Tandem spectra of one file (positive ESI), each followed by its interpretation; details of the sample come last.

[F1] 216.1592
strong (>30%): 86.0602 [C4H8NO+ loss of C7H14O2] 198.1489 [C11H20NO2+ loss of H2O]
medium (5-30%): 87.0442 [C4H7O2+ loss of C7H15NO] 95.0856 [C7H11+ loss of C4H11NO3] 98.0601 [C5H8NO+ loss of C6H14O2] 130.1226 216.1598 [precursor]
weak (<5%): 100.0757 156.1099
Identity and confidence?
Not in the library, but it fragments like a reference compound (CCCCCC(O)C=CCNCCCC(=O)O) offset by -28.0313 = -C2H4. (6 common, 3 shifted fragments) Formula C11H21NO3, [M+H]+. The formula is firmer than the structure. tR 123 s.

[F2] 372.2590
strong (>30%): 89.0598 [C4H9O2+] 133.0860 [C6H13O3+] 327.2016 [C14H31O8+ loss of C2H7N]
medium (5-30%): 177.1123 [C8H17O4+ loss of C8H21NO4] 239.1492 [C10H23O6+ loss of C6H15NO2] 283.1758 [C12H27O7+ loss of C4H11NO] 372.2597 [precursor]
weak (<5%): 87.0442 103.0390 107.0705 221.1385
Identity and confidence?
Likely formula C16H34O8 ([M+NH4]+, ion C16H38NO8+). Class: Organooxygen compounds. tR 126 s.
Structure candidates for C16H34O8 [M+NH4]+, most likely first: 20% CCOCCOCCOCCOCCOCCOCCOCCO | 80% other

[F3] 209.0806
strong (>30%): 166.0625 [C9H10O3+•] 178.0625 [C10H10O3+•] 194.0574 [C10H10O4+•] 209.0808 [precursor]
medium (5-30%): 123.0804 [C8H11O+ loss of C3H2O3] 151.0754 [C9H11O2+ loss of C2H2O2] 163.0389 [C9H7O3+ loss of C2H6O] 179.0339 [C9H7O4+ loss of C2H6] 181.0858 [C10H13O3+ loss of CO]
weak (<5%): 71.0494 121.0648 136.0518 149.0961 151.1118 179.0694
Best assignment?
Composition C11H13O4+; not identified further. tR 125 s.

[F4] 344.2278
strong (>30%): 89.0598 [C4H9O2+ (*CCOCCO)] 133.0859 [C6H13O3+ (*CCOCCOCCO)]
medium (5-30%): 177.1121 [C8H17O4+ (*CCOCCOCCOCCO)] 327.2015 [C14H31O8+ loss of NH3]
weak (<5%): 87.0442 239.1486 283.1752
Which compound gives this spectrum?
C14H30O8, seen as [M+NH4]+; assigned to heptaethylene glycol, OCCOCCOCCOCCOCCOCCOCCO. Class: Organooxygen compounds. tR 125 s.
Structure candidates for C14H30O8 [M+NH4]+, most likely first: 96% heptaethylene glycol, OCCOCCOCCOCCOCCOCCOCCO | 4% other

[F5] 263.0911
strong (>30%): 81.0337 [C5H5O+ loss of C9H10O4] 263.0914 [precursor]
medium (5-30%): 55.0184 [C3H3O+] 116.0707 120.0808 181.0861 [C10H13O3+ loss of C4H2O2] 203.0703 [C12H11O3+ loss of C2H4O2] 204.0783 [C12H12O3+•] 205.0498 [C11H9O4+ loss of C3H6O] 219.0661 [C12H11O4+ loss of C2H4O] 220.0735 [C12H12O4+•] 232.0732 233.0445 [C12H9O5+ loss of C2H6] 234.0896 235.0967 [C13H15O4+ loss of CO] 248.0680 [C13H12O5+•]
weak (<5%): 70.0655 159.0809 161.0601 166.0624 175.0753 176.0833 182.0576 189.0545 [C11H9O3+ loss of C3H6O2] 191.0708 195.0651 201.0545 202.0624 207.1008 219.1007 221.0805 230.0576 231.0652
What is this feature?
Level 4: C14H15O5+. tR 123 s.

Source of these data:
Species: Homo sapiens
Instrument: Q Exactive
Study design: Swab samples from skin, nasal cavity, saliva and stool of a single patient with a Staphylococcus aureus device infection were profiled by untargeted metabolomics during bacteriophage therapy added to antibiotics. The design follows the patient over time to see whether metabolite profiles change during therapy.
Treatment: bacteriophage therapy with antibiotics
Clinical group: Staphylococcus aureus device infection
Extract: methanol-water (4:1)
Method: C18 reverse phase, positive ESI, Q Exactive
Material: saliva swab
Time: day 13
Project: Bacteriophage
